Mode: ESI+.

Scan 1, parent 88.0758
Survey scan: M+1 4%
53.039 6 C4H5+ (H2O + NH3 lost)
61.029 2
70.066 100 C4H8N+ (H2O lost)
71.050 14 C4H7O+ (NH3 lost)
88.076 49 C4H10NO+ precursor
Ion formula C4H10NO+; adduct and structure open. May be an in-source fragment. Confidence 1.00. Eluted at 311 s. CE 30.

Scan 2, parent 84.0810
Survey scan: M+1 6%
55.055 5 C4H7+ (CH3N lost)
56.050 56 C3H6N+ (C2H4 lost)
67.055 6 C5H7+ (NH3 lost)
84.081 100 C5H10N+ precursor
Ion formula C5H10N+; adduct and structure open. May be an in-source fragment. Confidence 1.00. Eluted at 313 s. CE 30.

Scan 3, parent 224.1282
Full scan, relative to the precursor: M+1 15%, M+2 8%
58.066 10 C3H8N+
79.055 15 C6H7+
93.070 38 C7H9+
121.028 24 C7H5O2+
121.065 23 C8H9O+
136.112 15 C9H14N+ (C3H4O3 lost)
155.975 10
165.055 47 C9H9O3+ (C3H9N lost)
200.972 8
224.128 100 C12H18NO3+ precursor
Ion formula C12H18NO3+; adduct and structure open. Confidence 1.00. Eluted at 314 s. CE 30.

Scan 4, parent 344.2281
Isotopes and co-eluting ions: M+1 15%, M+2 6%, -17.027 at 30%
70.066 9
86.097 14
89.060 100 C4H9O2+
116.070 14
133.086 57
177.112 16 C8H17O4+
200.140 8
228.135 6
327.202 72 C14H31O8+ (NH3 lost)
328.205 5
C14H30O8, seen as [M+NH4]+; assigned to heptaethylene glycol, OCCOCCOCCOCCOCCOCCOCCO. Class: Organooxygen compounds. Confidence 0.93. Eluted at 317 s. CE 30.
Structure candidates for C14H30O8 [M+NH4]+, most likely first: heptaethylene glycol, OCCOCCOCCOCCOCCOCCOCCO 93% | not listed 7%

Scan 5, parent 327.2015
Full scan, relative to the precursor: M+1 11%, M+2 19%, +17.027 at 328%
86.097 7
87.044 7 C4H7O2+
89.060 100 C4H9O2+
98.984 96
103.039 14 C4H7O3+
133.086 59
174.992 24
177.112 16 C8H17O4+
251.000 10
327.201 27 C14H31O8+ precursor
C14H30O8, seen as [M+H]+; assigned to heptaethylene glycol, OCCOCCOCCOCCOCCOCCOCCO. Class: Organooxygen compounds. Confidence 0.93. Eluted at 317 s. CE 30.
Structure candidates for C14H30O8 [M+H]+, most likely first: heptaethylene glycol, OCCOCCOCCOCCOCCOCCOCCO 93% | not listed 7%

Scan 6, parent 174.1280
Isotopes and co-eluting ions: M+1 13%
57.070 4 C4H9+
85.065 5
87.044 3
90.055 11
118.065 4 C8H8N+ (C4H8 lost)
132.081 19 C9H10N+ (C3H6 lost)
145.089 4 C10H11N+•
156.102 3
159.104 6 C11H13N+•
174.128 100 C12H16N+ precursor
Ion formula C12H16N+; adduct and structure open. Confidence 0.93. Eluted at 319 s. CE 30.
Structure candidates for C12H15N [M+H]+, most likely first: 2,2,4-Trimethyl-1,2-dihydroquinoline, CC1=CC(C)(C)Nc2ccccc21 43% | not listed 57%

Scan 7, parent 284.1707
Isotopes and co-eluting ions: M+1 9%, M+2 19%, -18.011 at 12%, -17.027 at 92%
59.050 11 C3H7O+
70.066 20
73.029 11 C3H5O2+
84.081 12
89.060 44 C4H9O2+
103.039 100 C4H7O3+
133.086 15
147.065 11 C6H11O4+
191.092 11 C8H15O5+ (C3H11NO2 lost)
267.144 20 C11H23O7+ (NH3 lost)
Ion formula C11H26NO7+; adduct and structure open. Confidence 0.95. Eluted at 320 s. CE 30.

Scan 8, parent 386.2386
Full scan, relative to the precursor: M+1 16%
86.097 20
87.044 18 C4H7O2+
89.060 26 C4H9O2+
103.039 60 C4H7O3+
133.086 22
147.065 20 C6H11O4+
191.091 13 C8H15O5+
323.170 29 C14H27O8+ (C2H9NO lost)
341.181 54 C14H29O9+ (C2H7N lost)
386.238 100 C16H36NO9+ precursor
Ion formula C16H36NO9+; adduct and structure open. Confidence 0.96. Eluted at 321 s. CE 30.

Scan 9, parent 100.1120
55.055 39 C4H7+ (C2H7N lost)
56.050 100 C3H6N+ (C3H8 lost)
57.034 5
58.029 5
72.045 5
72.081 13 C4H10N+ (C2H4 lost)
82.065 29
83.049 5
83.086 34 C6H11+ (NH3 lost)
100.112 11 C6H14N+ precursor
C6H14N+; most likely C6H13N as [M+H]+. No structure assigned. Confidence 0.98. Eluted at 323 s. CE 30.
Structure candidates for C6H13N [M+H]+, most likely first: Cyclohexylamine, NC1CCCCC1 44% | not listed 56%

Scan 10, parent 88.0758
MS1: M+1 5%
53.039 6 C4H5+ (H2O + NH3 lost)
61.029 2
70.066 100 C4H8N+ (H2O lost)
71.050 12 C4H7O+ (NH3 lost)
86.006 3
88.076 50 C4H10NO+ precursor
C4H10NO+; most likely C4H9NO as [M+H]+. No structure assigned. Confidence 0.95. Eluted at 327 s. CE 30.
Structure candidates for C4H9NO [M+H]+, most likely first: 3-iminobutan-2-ol, CC(=N)C(C)O 13% | 4-iminobutan-2-ol, CC(O)CC=N 8% | 4-iminobutan-1-ol, N=CCCCO 5% | not listed 74%

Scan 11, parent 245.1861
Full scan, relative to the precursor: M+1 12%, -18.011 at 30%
70.066 2 C4H8N+
85.028 6
86.097 100 C5H12N+
132.102 4 C6H14NO2+
199.181 3 C11H23N2O+ (CH2O2 lost)
227.087 2
245.186 5 C12H25N2O3+ precursor
Neutral formula C12H24N2O3 ([M+H]+); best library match Leucylleucine, SMILES C(=O)(O)C(CC(C)C)NC(=O)C(N)CC(C)C. The spectrum does not separate it from H-Leu-Ile-OH (CCC(C)C(NC(=O)C(N)CC(C)C)C(=O)O). Eluted at 327 s. CE 30.

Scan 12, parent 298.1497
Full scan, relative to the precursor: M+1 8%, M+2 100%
59.050 22 C3H7O+
73.029 100 C3H5O2+
84.081 11
86.097 10
87.044 21 C4H7O2+
89.060 10 C4H9O2+
103.039 41 C4H7O3+
103.075 16 C5H11O2+
117.055 79 C5H9O3+
263.112 84 C11H19O7+ (H2O + NH3 lost)
Ion formula C11H24NO8+; adduct and structure open. Class: Carboxylic acids and derivatives. Confidence 0.98. Eluted at 328 s. CE 30.

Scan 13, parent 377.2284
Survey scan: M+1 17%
86.097 50 C5H12N+
96.044 15 C5H6NO+
164.107 44 C10H14NO+
166.122 13 C10H16NO+
200.128 57 C10H18NO3+
218.139 47 C10H20NO4+
323.197 100 C17H27N2O4+ (3 H2O lost)
341.207 29 C17H29N2O5+ (2 H2O lost)
359.218 15 C17H31N2O6+ (H2O lost)
377.229 55 C17H33N2O7+ precursor
C17H33N2O7+; most likely C17H32N2O7 as [M+H]+. No structure assigned. Confidence 0.87. Eluted at 328 s. CE 30.

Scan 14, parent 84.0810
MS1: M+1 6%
56.050 49 C3H6N+ (C2H4 lost)
67.017 4
73.876 3
84.081 100 C5H10N+ precursor
Ion formula C5H10N+; adduct and structure open. May be an in-source fragment. Confidence 1.00. Eluted at 329 s. CE 30.

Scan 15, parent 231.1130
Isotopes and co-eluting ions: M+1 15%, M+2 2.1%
86.097 6
130.065 18 C9H8N+ indolylmethyl (quinolinium)
144.080 13 C10H10N+ (C3H5NO2 lost)
146.060 15 C9H8NO+ (C4H7NO lost)
158.096 100 C11H12N+ (C2H3NO2 lost)
168.080 16 C12H10N+ (CH5NO2 lost)
174.128 8
188.070 36 C11H10NO2+ (C2H5N lost)
214.086 30 C13H12NO2+ (NH3 lost)
231.113 19 C13H15N2O2+ precursor
Neutral formula C13H14N2O2 ([M+H]+); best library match Tetrahydroharman-3-carboxylic acid, SMILES CC1NC(C(=O)O)Cc2c1[nH]c1ccccc21. Eluted at 329 s. CE 30.

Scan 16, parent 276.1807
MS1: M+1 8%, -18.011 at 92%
70.066 24 C4H8N+
71.050 20 C4H7O+
88.076 9 C4H10NO+
97.101 21 C7H13+
116.071 10 C5H10NO2+
125.096 9 C8H13O+
134.081 69 C5H12NO3+
212.165 13 C12H22NO2+ (CH2O2 + H2O lost)
258.170 100 C13H24NO4+ (H2O lost)
276.180 8 C13H26NO5+ precursor
C13H26NO5+; most likely C13H25NO5 as [M+H]+. No structure assigned. Confidence 0.96. Eluted at 330 s. CE 30.

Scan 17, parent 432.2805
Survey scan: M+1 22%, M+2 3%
85.029 14 C4H5O2+
86.096 21
87.044 100 C4H7O2+
89.060 93 C4H9O2+
131.070 19 C6H11O3+
133.086 56
177.112 14 C8H17O4+
351.200 32 C16H31O8+ (C2H11NO2 lost)
415.255 42 C18H39O10+ (NH3 lost)
432.280 43 C18H42NO10+ precursor
Ion formula C18H42NO10+; adduct and structure open. Confidence 0.93. Eluted at 332 s. CE 30.

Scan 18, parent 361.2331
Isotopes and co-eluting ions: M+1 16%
68.031 7
81.034 100 C5H5O+
86.096 17 C5H12N+
97.052 5
128.107 8 C7H14NO+
129.110 8
166.122 45 C10H16NO+
184.133 28 C10H18NO2+
325.212 59 C17H29N2O4+ (2 H2O lost)
343.223 11 C17H31N2O5+ (H2O lost)
Best formula C17H32N2O6 as [M+H]+; not identified further. Eluted at 336 s. CE 30.

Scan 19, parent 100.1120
55.055 35 C4H7+ (C2H7N lost)
56.050 100 C3H6N+ (C3H8 lost)
57.070 4 C4H9+ (C2H5N lost)
58.029 5
72.045 4
72.081 13 C4H10N+ (C2H4 lost)
82.065 34
83.049 6
83.086 38 C6H11+ (NH3 lost)
100.112 12 C6H14N+ precursor
C6H14N+; most likely C6H13N as [M+H]+. No structure assigned. Confidence 0.98. Eluted at 339 s. CE 30.
Structure candidates for C6H13N [M+H]+, most likely first: Cyclohexylamine, NC1CCCCC1 44% | not listed 56%

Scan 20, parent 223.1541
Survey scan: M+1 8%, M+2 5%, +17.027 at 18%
58.066 10
59.050 23 C3H7O+
73.029 11 C3H5O2+
89.060 100 C4H9O2+
93.070 23 C7H9+
117.055 15 C5H9O3+
121.065 16 C8H9O+
149.023 22
165.055 27
200.972 10
C10H23O5+; most likely C10H22O5 as [M+H]+. No structure assigned. Class: Organooxygen compounds. Confidence 0.96. Eluted at 340 s. CE 30.
Structure candidates for C10H22O5 [M+H]+, most likely first: CC(O)COC(C)COCCOCCO (in silico) 13% | 2-[2-[2-(2-hydroxyethoxy)ethoxy]propoxy]propan-1-ol, CC(CO)OCC(C)OCCOCCO 4% | Tetraglyme, COCCOCCOCCOCCOC 4% | not listed 79%

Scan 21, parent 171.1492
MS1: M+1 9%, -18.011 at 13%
55.055 8 C4H7+
69.070 15 C5H9+
72.045 73 C3H6NO+ (C6H13N lost)
83.086 20 C6H11+ (C3H8N2O lost)
89.071 91 C3H9N2O+ (C6H10 lost)
95.086 2
125.132 4
130.966 4
148.977 7
171.149 100 C9H19N2O+ precursor
C9H19N2O+; most likely C9H18N2O as [M+H]+. No structure assigned. Confidence 0.89. Eluted at 341 s. CE 30.
Structure candidates for C9H18N2O [M+H]+, most likely first: 3-Cyclohexyl-1,1-dimethylurea, CN(C)C(=O)NC1CCCCC1 28% | not listed 72%

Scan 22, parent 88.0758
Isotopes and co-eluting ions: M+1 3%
53.039 7 C4H5+ (H2O + NH3 lost)
70.066 100 C4H8N+ (H2O lost)
71.050 12 C4H7O+ (NH3 lost)
71.069 3
88.076 50 C4H10NO+ precursor
C4H10NO+; most likely C4H9NO as [M+H]+. No structure assigned. Confidence 0.96. Eluted at 343 s. CE 30.
Structure candidates for C4H9NO [M+H]+, most likely first: 3-iminobutan-2-ol, CC(=N)C(C)O 13% | 4-iminobutan-2-ol, CC(O)CC=N 8% | 4-iminobutan-1-ol, N=CCCCO 5% | not listed 74%

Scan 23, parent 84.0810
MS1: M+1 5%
55.055 3 C4H7+ (CH3N lost)
56.050 56 C3H6N+ (C2H4 lost)
67.055 6 C5H7+ (NH3 lost)
84.081 100 C5H10N+ precursor
Ion formula C5H10N+; adduct and structure open. Confidence 1.00. Eluted at 345 s. CE 30.
Structure candidates, most likely first: Prolinol, OCC1CCCN1 as [M+H-H2O]+ 21% | piperidin-3-ol, OC1CCCNC1 as [M+H-H2O]+ 10% | Tetrahydropyridine, C1=CNCCC1 as [M+H]+ 5% | not listed 64%

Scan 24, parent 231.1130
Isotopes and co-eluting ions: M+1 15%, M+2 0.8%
74.024 5 C2H4NO2+
130.065 17 C9H8N+ indolylmethyl (quinolinium)
144.081 7 C10H10N+ (C3H5NO2 lost)
146.060 11 C9H8NO+ (C4H7NO lost)
154.065 7 C11H8N+ (C2H7NO2 lost)
158.096 100 C11H12N+ (C2H3NO2 lost)
168.081 16 C12H10N+ (CH5NO2 lost)
188.070 29 C11H10NO2+ (C2H5N lost)
214.086 31 C13H12NO2+ (NH3 lost)
231.113 17 C13H15N2O2+ precursor
C13H14N2O2, seen as [M+H]+. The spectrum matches Tetrahydroharman-3-carboxylic acid, C1c2c([nH]c3ccccc23)C(C)NC1C(=O)O (MSI level 2). Eluted at 345 s. CE 30.

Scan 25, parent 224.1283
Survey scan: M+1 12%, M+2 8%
58.066 12 C3H8N+
60.081 7 C3H10N+
79.055 12 C6H7+
93.070 38 C7H9+
121.065 24 C8H9O+
136.112 10 C9H14N+ (C3H4O3 lost)
155.975 8
165.055 45 C9H9O3+ (C3H9N lost)
200.972 9
224.128 100 C12H18NO3+ precursor
Ion formula C12H18NO3+; adduct and structure open. Confidence 1.00. Eluted at 345 s. CE 30.

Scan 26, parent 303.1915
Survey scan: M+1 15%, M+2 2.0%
86.096 3
88.039 5 C3H6NO2+
98.096 8 C6H12N+
144.102 100 C7H14NO2+
145.105 3
257.186 3
303.191 13 C14H27N2O5+ precursor
C14H27N2O5+; most likely C14H26N2O5 as [M+H]+. No structure assigned. Confidence 0.98. Eluted at 349 s. CE 30.

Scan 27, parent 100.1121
55.055 42 C4H7+ (C2H7N lost)
56.050 100 C3H6N+ (C3H8 lost)
58.030 5
59.050 6
72.081 12 C4H10N+ (C2H4 lost)
82.065 31
82.073 4
83.049 6
83.086 48 C6H11+ (NH3 lost)
100.112 9 C6H14N+ precursor
C6H14N+; most likely C6H13N as [M+H]+. No structure assigned. Confidence 0.98. Eluted at 355 s. CE 30.
Structure candidates for C6H13N [M+H]+, most likely first: Cyclohexylamine, NC1CCCCC1 44% | not listed 56%

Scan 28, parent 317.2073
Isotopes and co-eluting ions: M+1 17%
70.066 5 C4H8N+
72.081 7 C4H10N+
84.081 7 C5H10N+
86.097 12 C5H12N+
112.112 19
120.081 3 C8H10N+
158.081 5
158.118 100 C8H16NO2+
271.202 7 C14H27N2O3+ (CH2O2 lost)
317.207 32 C15H29N2O5+ precursor
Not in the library, but it fragments like Pro-ile (CCC(C)C(NC(=O)C1CCCN1)C(=O)O) offset by +88.0524 = +C4H8O2. 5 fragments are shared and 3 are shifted. So [M+H]+ of C15H28N2O5. Treat the relationship as a lead only. Eluted at 356 s. CE 30.

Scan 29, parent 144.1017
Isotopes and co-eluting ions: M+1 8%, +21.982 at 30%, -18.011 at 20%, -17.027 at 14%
77.963 24
86.097 59 C5H12N+ (C2H2O2 lost)
88.040 31 C3H6NO2+ (C4H8 lost)
98.060 36 C5H8NO+ (C2H6O lost)
98.096 63 C6H12N+ (CH2O2 lost)
99.044 100 C5H7O2+ (C2H7N lost)
128.107 33
144.102 34 C7H14NO2+ precursor
Ion formula C7H14NO2+; adduct and structure open. Confidence 1.00. Eluted at 358 s. CE 30.

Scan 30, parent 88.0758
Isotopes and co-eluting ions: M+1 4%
53.039 7 C4H5+ (H2O + NH3 lost)
61.029 2
70.066 100 C4H8N+ (H2O lost)
71.050 13 C4H7O+ (NH3 lost)
86.006 3
88.076 49 C4H10NO+ precursor
C4H10NO+; most likely C4H9NO as [M+H]+. No structure assigned. Confidence 0.95. Eluted at 358 s. CE 30.
Structure candidates for C4H9NO [M+H]+, most likely first: 3-iminobutan-2-ol, CC(=N)C(C)O 13% | 4-iminobutan-2-ol, CC(O)CC=N 8% | 4-iminobutan-1-ol, N=CCCCO 5% | not listed 74%

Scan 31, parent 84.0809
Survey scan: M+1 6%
55.055 3 C4H7+ (CH3N lost)
56.050 49 C3H6N+ (C2H4 lost)
67.055 5 C5H7+ (NH3 lost)
84.081 100 C5H10N+ precursor
Ion formula C5H10N+; adduct and structure open. May be an in-source fragment. Confidence 1.00. Eluted at 360 s. CE 30.

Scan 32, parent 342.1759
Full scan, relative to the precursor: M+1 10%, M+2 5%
59.050 33 C3H7O+
73.029 68 C3H5O2+
81.034 48 C5H5O+
86.097 25
89.060 61 C4H9O2+
103.039 67 C4H7O3+
117.055 100 C5H9O3+
133.086 26
307.139 45 C13H23O8+ (H2O + NH3 lost)
342.171 25
Tentative composition C13H28NO9+. Confidence 0.75. Eluted at 363 s. CE 30.

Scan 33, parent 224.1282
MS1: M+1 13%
58.066 10 C3H8N+
60.081 10 C3H10N+
79.055 14 C6H7+
93.070 39 C7H9+
121.065 19 C8H9O+
155.975 9
165.055 40 C9H9O3+ (C3H9N lost)
177.956 6
200.972 9
224.128 100 C12H18NO3+ precursor
Ion formula C12H18NO3+; adduct and structure open. Confidence 1.00. Eluted at 364 s. CE 30.

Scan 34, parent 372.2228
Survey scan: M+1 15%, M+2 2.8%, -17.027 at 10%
67.944 20
86.097 27
87.044 21 C4H7O2+
89.060 54 C4H9O2+
103.039 100 C4H7O3+
133.086 25
147.065 25 C6H11O4+
191.091 15 C8H15O5+
279.145 17 C12H23O7+ (C3H11NO2 lost)
355.196 23 C15H31O9+ (NH3 lost)
Ion formula C15H34NO9+; adduct and structure open. Confidence 0.96. Eluted at 366 s. CE 30.

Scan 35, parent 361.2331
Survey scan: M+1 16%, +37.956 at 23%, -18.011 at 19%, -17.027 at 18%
70.066 19 C4H8N+
72.081 12 C4H10N+
81.034 100 C5H5O+
86.097 31 C5H12N+
97.052 10
116.070 9 C5H10NO2+
166.123 59 C10H16NO+
184.133 30 C10H18NO2+
325.213 60 C17H29N2O4+ (2 H2O lost)
343.223 18 C17H31N2O5+ (H2O lost)
Ion C17H33N2O6+; neutral C17H32N2O6, RDBE 3; structure open. Eluted at 367 s. CE 30.

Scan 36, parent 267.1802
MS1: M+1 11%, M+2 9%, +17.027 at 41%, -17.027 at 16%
59.050 23 C3H7O+
73.029 9 C3H5O2+
81.070 8 C6H9+
84.081 14
87.044 8 C4H7O2+
89.060 98 C4H9O2+
117.055 19 C5H9O3+
133.086 100
151.097 13 C6H15O4+
267.177 14 C12H27O6+ precursor
Formula only (level 4): C12H26O6, [M+H]+. Eluted at 371 s. CE 30.

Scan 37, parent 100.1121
55.055 42 C4H7+ (C2H7N lost)
56.050 100 C3H6N+ (C3H8 lost)
58.029 7
72.045 4
72.081 15 C4H10N+ (C2H4 lost)
82.065 26
83.050 5
83.086 50 C6H11+ (NH3 lost)
88.004 5
100.112 11 C6H14N+ precursor
C6H14N+; most likely C6H13N as [M+H]+. No structure assigned. Confidence 0.98. Eluted at 371 s. CE 30.
Structure candidates for C6H13N [M+H]+, most likely first: Cyclohexylamine, NC1CCCCC1 44% | not listed 56%

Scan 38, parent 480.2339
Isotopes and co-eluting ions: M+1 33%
86.096 27 C5H12N+
96.044 20 C5H6NO+
164.107 38 C10H14NO+
188.071 23 C11H10NO2+
230.139 34 C11H20NO4+
396.192 100 C22H26N3O4+ (CH8O4 lost)
426.203 24 C23H28N3O5+ (3 H2O lost)
444.213 56 C23H30N3O6+ (2 H2O lost)
462.223 29 C23H32N3O7+ (H2O lost)
480.237 39 C23H34N3O8+ precursor
C23H34N3O8+; most likely C23H33N3O8 as [M+H]+. No structure assigned. Confidence 0.91. Eluted at 372 s. CE 30.
Structure candidates for C23H33N3O8 [M+H]+, most likely first: CC(C)CC(NCC(=O)C(O)C(O)C(O)CO)C(=O)NC(Cc1c[nH]c2ccccc12)C(=O)O (in silico) 15% | CCC(C)C(NCC(=O)C(O)C(O)C(O)CO)C(=O)NC(Cc1c[nH]c2ccccc12)C(=O)O (in silico) 4% | not listed 81%

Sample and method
MS platform: Thermo Scientific Q Exactive Plus
Accession: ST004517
